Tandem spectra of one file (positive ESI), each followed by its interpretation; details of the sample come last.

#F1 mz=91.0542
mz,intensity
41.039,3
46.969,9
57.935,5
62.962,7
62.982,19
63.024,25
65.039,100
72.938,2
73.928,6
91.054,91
Composition C7H7+; not identified further.
Peaks:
- 91.054 C7H7+ precursor
- 65.039 C5H5+
- 63.024 C5H3+

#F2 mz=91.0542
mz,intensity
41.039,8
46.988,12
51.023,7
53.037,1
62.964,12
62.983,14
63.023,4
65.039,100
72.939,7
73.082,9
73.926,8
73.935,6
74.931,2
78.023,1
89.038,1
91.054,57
Composition C7H7+; not identified further.
Peaks:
- 91.054 C7H7+ precursor
- 65.039 C5H5+
- 63.023 C5H3+
- 51.023 C4H3+
- 41.039 C3H5+

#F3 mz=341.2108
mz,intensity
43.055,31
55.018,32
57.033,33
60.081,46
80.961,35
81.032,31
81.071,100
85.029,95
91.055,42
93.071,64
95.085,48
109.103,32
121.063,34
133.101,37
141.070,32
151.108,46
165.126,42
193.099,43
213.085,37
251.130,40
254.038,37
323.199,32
Composition C22H29O3+; not identified further.
Peaks:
- 323.199 C22H27O2+
- 165.126 C11H17O+
- 141.070 C11H9+
- 133.101 C10H13+
- 121.063 C8H9O+
- 95.085 C7H11+
- 93.071 C7H9+
- 91.055 C7H7+
- 85.029 C4H5O2+
- 81.071 C6H9+
- 57.033 C3H5O+
- 55.018 C3H3O+
- 43.055 C3H7+

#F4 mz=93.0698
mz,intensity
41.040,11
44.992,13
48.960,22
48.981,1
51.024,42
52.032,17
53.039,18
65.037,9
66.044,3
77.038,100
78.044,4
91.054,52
Composition C7H9+; not identified further.
Peaks:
- 77.038 C6H5+
- 65.037 C5H5+
- 53.039 C4H5+
- 41.040 C3H5+

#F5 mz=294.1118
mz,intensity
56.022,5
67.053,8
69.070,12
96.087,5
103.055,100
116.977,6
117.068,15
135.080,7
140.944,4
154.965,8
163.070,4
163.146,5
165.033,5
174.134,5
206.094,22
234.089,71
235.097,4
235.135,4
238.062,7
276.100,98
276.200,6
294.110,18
C18H15NO3, [M+H]+: oxaprozin or an isomer (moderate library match). O=C(O)CCc1nc(-c2ccccc2)c(-c2ccccc2)o1.
Peaks:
- 294.110 C18H16NO3+ precursor
- 276.100 C18H14NO2+
- 234.089 C16H12NO+
- 206.094 C15H12N+
- 103.055 C8H7+

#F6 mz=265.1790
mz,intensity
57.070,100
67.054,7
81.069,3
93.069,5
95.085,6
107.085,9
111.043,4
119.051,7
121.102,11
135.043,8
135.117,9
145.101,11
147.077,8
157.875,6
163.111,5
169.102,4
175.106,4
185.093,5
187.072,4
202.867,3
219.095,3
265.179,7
Composition C16H25O3+; not identified further.
Peaks:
- 265.179 C16H25O3+ precursor
- 163.111 C11H15O+
- 145.101 C11H13+
- 135.117 C10H15+
- 135.043 C8H7O2+
- 121.102 C9H13+
- 107.085 C8H11+
- 95.085 C7H11+
- 93.069 C7H9+
- 67.054 C5H7+
- 57.070 C4H9+

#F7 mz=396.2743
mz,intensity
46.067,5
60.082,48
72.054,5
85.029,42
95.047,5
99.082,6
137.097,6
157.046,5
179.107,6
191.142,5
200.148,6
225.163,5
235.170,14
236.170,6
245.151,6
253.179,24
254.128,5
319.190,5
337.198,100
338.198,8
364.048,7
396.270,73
Lipid: CAR 15:3;O (C22H37NO5, [M+H]+).
Peaks:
- 396.270 C22H38NO5+ precursor
- 337.198 C19H29O5+
- 319.190 C19H27O4+
- 253.179 C15H25O3+
- 235.170 C15H23O2+
- 191.142 C13H19O+
- 179.107 C11H15O2+
- 137.097 C9H13O+
- 85.029 C4H5O2+
- 60.082 C3H10N+

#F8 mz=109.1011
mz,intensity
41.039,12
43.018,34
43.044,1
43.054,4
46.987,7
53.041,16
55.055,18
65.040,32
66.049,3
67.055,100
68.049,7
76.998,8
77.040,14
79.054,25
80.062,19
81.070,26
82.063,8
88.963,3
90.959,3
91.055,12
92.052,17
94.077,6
Composition C8H13+; not identified further.
Peaks:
- 81.070 C6H9+
- 79.054 C6H7+
- 67.055 C5H7+
- 55.055 C4H7+
- 41.039 C3H5+

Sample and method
Organism or sample type: Homo sapiens
MS platform: 6545 Q-TOF LC/MS
Study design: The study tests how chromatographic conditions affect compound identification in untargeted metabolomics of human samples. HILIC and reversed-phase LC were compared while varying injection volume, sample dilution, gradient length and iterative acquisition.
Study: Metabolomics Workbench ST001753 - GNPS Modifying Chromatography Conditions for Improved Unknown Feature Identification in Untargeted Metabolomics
